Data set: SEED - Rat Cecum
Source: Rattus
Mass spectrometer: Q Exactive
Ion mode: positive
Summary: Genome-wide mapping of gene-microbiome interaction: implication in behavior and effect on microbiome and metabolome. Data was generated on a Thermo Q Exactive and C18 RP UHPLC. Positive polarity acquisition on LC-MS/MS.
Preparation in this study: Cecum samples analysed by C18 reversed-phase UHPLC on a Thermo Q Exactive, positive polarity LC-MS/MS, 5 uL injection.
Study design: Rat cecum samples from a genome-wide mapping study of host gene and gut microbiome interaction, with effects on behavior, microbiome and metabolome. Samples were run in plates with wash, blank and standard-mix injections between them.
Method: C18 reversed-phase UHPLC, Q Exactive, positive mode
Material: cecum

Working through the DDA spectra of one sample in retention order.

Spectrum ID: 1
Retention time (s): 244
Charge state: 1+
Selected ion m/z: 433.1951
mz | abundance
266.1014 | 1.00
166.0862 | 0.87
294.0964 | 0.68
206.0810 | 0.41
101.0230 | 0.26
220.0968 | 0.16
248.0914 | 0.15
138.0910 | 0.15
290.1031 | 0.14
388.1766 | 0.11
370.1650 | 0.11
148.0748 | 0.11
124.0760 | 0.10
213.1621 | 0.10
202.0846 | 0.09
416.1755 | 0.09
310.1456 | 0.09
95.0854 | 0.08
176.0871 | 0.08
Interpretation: Composition C22H29N2O7+; not identified further.

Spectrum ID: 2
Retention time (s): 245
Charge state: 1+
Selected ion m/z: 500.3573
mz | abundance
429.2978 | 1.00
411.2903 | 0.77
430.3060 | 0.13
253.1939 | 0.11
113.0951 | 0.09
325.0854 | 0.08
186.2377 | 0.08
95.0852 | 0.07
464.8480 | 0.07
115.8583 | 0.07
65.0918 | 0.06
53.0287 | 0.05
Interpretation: Fragment formulas: 429.2978 C27H41O4+, 411.2903 C27H39O3+, 253.1939 C19H25+, 113.0951 C7H13O+, 95.0852 C7H11+. Likely formula C27H46O7 ([M+NH4]+, ion C27H50NO7+). Class: Steroids and steroid derivatives.
Candidates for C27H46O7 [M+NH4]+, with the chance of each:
- CC(CCC(O)C(C)C(=O)O)C1CCC2C3C(O)CC4CC(O)CC(O)C4(C)C3CC(O)C12C: 0.09
- CC(CCC(O)C(C)C(=O)O)C1CCC2C3C(O)C(O)C4CC(O)CCC4(C)C3CC(O)C12C: 0.06
- not listed: 0.85

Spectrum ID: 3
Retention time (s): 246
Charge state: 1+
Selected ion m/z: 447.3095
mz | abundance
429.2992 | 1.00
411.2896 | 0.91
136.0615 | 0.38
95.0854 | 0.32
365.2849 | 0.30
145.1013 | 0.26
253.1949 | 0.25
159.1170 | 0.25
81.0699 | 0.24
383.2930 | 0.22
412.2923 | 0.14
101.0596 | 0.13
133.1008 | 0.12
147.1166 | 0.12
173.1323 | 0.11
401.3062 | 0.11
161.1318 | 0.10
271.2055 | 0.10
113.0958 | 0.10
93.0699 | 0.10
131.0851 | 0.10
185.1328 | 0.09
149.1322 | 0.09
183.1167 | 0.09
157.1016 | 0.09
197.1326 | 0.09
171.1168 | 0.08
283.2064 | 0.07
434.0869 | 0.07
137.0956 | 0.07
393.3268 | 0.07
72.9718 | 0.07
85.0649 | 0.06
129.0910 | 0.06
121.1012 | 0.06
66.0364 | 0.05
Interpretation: Fragment formulas: 429.2992 C27H41O4+, 411.2896 C27H39O3+, 95.0854 C7H11+. Composition C27H43O5+; not identified further.

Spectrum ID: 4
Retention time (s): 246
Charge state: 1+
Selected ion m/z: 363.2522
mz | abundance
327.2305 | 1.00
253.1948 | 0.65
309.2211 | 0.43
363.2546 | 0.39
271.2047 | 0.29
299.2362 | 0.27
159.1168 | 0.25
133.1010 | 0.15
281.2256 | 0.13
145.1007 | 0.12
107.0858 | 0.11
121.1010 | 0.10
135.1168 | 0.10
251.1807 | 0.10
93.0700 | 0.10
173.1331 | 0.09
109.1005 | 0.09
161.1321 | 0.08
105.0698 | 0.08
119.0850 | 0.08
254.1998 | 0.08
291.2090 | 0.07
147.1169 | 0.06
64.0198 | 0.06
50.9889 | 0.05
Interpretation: Likely formula C22H34O4 ([M+H]+, ion C22H35O4+).
Candidates, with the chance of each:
- Dinorhyocholic acid, CC(C(=O)O)C1CCC2C3C(O)C(O)C4CC(O)CCC4(C)C3CCC12C as [M+H-H2O]+: 0.12
- CC1C(=O)OC2CC3C4CCC5CC(O)C(O)CC5(C)C4CCC3(C)C21 as [M+H]+: 0.09
- CC(C(=O)O)C1CCC2C3CCC4CC(O)CCC4(C)C3C(=O)CC12C as [M+H]+: 0.08
- Dinoravicholic acid, CC(C(=O)O)C1C(O)CC2C3C(O)CC4CC(O)CCC4(C)C3CCC21C as [M+H-H2O]+: 0.07
- not listed: 0.64

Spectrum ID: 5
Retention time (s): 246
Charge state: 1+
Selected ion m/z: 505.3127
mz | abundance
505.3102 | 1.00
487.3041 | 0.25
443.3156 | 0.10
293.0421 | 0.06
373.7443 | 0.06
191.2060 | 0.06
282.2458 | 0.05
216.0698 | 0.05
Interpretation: No confident match or formula.

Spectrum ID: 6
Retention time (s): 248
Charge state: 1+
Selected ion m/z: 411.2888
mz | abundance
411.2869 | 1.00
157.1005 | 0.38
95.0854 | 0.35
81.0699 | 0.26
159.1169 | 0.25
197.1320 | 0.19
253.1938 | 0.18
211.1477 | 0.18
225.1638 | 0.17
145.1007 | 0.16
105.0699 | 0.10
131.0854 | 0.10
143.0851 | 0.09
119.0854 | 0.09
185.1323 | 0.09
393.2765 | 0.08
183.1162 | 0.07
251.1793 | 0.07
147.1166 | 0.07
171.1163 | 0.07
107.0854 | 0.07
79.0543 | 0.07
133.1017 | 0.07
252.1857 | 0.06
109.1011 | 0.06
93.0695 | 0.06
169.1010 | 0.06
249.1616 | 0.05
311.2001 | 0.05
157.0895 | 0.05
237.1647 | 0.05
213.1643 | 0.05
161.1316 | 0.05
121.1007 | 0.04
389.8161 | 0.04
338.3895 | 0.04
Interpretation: Fragments: 159.1169 C12H15+, 157.1005 C12H13+, 95.0854 C7H11+, 81.0699 C6H9+. Composition C27H39O3+; not identified further. Class: Steroids and steroid derivatives. Co-elutes with 2, which gives this ion as a fragment: possibly formed in the source.

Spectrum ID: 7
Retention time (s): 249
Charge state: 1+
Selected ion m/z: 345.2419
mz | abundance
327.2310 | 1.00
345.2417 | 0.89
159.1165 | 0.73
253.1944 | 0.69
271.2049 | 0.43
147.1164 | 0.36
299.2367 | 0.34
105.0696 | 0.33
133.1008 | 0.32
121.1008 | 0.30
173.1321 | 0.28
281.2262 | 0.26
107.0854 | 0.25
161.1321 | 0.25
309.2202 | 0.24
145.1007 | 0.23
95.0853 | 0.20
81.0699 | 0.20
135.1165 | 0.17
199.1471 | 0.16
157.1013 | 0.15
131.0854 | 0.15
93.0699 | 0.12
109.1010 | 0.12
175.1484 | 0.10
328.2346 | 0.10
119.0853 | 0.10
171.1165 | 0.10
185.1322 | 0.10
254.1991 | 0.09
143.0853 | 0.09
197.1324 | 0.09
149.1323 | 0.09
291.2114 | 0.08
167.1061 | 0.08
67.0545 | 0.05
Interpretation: Assigned ions: 327.2310 C22H31O2+, 299.2367 C21H31O+, 271.2049 C19H27O+, 253.1944 C19H25+, 159.1165 C12H15+, 147.1164 C11H15+. Composition C22H33O3+; not identified further.
Candidates, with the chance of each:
- Dinorhyocholic acid, CC(C(=O)O)C1CCC2C3C(O)C(O)C4CC(O)CCC4(C)C3CCC12C as [M+H-2H2O]+: 0.17
- CC1C(=O)OC2CC3C4CCC5CC6OC6CC5(C)C4CCC3(C)C21 as [M+H]+: 0.09
- CC1C(=O)OC2CC3C4CCC5CC(O)C(O)CC5(C)C4CCC3(C)C21 as [M+H-H2O]+: 0.07
- CC(C(=O)O)C1CCC2C3CC(=O)C45CC4CCC5(C)C3CCC12C as [M+H]+: 0.04
- CC1C(=O)OC2CC3C4CCC5CC(=O)CCC5(C)C4CCC3(C)C21 as [M+H]+: 0.04
- not listed: 0.59

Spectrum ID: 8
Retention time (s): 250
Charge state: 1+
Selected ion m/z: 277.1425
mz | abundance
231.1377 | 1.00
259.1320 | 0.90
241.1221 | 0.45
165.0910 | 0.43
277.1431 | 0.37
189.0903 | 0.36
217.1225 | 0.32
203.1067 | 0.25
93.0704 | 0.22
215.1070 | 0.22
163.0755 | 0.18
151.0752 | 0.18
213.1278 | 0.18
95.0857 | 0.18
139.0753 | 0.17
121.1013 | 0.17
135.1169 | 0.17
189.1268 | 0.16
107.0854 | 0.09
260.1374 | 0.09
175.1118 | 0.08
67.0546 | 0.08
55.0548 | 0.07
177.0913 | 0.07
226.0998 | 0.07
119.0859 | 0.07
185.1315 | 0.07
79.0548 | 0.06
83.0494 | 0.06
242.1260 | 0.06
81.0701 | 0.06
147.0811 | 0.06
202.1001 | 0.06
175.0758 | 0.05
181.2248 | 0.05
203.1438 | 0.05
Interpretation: Likely formula C16H20O4 ([M+H]+, ion C16H21O4+).
Candidates, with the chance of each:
- CC1=C(C)C(=O)C(CCC2(C)CCC(=O)O2)=C(C)C1=O as [M+H]+: 0.21
- CC(=CCC1=C(C)C(=O)C(C)=C(C)C1=O)CCC(=O)O as [M+H]+: 0.16
- Tocopheronic acid, CC1=C(C)C(=O)C(CCC(C)(O)CCC(=O)O)=C(C)C1=O as [M+H-H2O]+: 0.07
- not listed: 0.56

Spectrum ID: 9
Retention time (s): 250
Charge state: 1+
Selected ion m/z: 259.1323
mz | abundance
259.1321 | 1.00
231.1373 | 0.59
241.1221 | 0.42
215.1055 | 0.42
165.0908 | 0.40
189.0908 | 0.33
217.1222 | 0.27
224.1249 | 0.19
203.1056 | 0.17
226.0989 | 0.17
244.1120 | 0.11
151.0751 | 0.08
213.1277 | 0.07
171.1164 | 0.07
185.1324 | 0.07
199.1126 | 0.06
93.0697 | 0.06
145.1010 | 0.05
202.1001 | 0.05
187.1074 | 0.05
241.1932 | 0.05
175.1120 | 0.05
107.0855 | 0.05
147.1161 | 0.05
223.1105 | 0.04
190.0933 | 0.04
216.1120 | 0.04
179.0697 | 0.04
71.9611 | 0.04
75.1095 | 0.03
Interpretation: Peaks explained: 241.1221 C16H17O2+, 231.1373 C15H19O2+, 215.1055 C14H15O2+. Composition C16H19O3+; not identified further. May be an in-source fragment of 8.

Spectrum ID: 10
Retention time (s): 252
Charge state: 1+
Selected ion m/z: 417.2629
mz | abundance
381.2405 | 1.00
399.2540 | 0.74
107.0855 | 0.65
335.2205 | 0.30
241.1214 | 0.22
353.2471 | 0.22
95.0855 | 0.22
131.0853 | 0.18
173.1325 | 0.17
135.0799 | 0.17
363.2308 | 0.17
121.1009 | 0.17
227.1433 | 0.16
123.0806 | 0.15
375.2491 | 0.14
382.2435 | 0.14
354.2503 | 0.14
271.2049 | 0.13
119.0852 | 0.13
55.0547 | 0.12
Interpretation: Main product ions: 399.2540 C25H35O4+, 381.2405 C25H33O3+. Composition C25H37O5+; not identified further.

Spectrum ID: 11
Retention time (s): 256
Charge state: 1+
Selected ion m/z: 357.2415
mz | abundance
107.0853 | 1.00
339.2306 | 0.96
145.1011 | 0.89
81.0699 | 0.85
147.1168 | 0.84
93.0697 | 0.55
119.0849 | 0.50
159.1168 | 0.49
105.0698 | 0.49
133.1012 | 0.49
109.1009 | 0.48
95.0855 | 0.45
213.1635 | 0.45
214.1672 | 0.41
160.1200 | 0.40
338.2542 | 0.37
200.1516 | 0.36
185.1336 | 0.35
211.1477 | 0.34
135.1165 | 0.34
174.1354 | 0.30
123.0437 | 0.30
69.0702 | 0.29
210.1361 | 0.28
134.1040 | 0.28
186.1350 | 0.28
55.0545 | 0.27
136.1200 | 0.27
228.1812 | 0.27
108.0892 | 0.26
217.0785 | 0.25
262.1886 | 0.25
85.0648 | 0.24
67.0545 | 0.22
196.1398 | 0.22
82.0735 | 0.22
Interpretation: Fragments: 339.2306 C23H31O2+, 145.1011 C11H13+, 107.0853 C8H11+. Composition C23H33O3+; not identified further.

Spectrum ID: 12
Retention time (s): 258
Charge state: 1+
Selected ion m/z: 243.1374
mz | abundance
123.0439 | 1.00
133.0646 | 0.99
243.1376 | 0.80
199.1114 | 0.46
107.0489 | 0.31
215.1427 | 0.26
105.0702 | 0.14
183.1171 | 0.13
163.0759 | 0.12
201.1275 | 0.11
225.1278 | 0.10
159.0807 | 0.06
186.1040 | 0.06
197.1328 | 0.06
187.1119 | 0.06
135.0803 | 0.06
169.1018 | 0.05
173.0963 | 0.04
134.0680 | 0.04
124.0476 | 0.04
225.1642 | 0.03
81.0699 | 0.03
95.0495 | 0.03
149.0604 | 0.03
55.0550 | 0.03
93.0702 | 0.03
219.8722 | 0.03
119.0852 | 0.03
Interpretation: Composition C16H19O2+; not identified further.
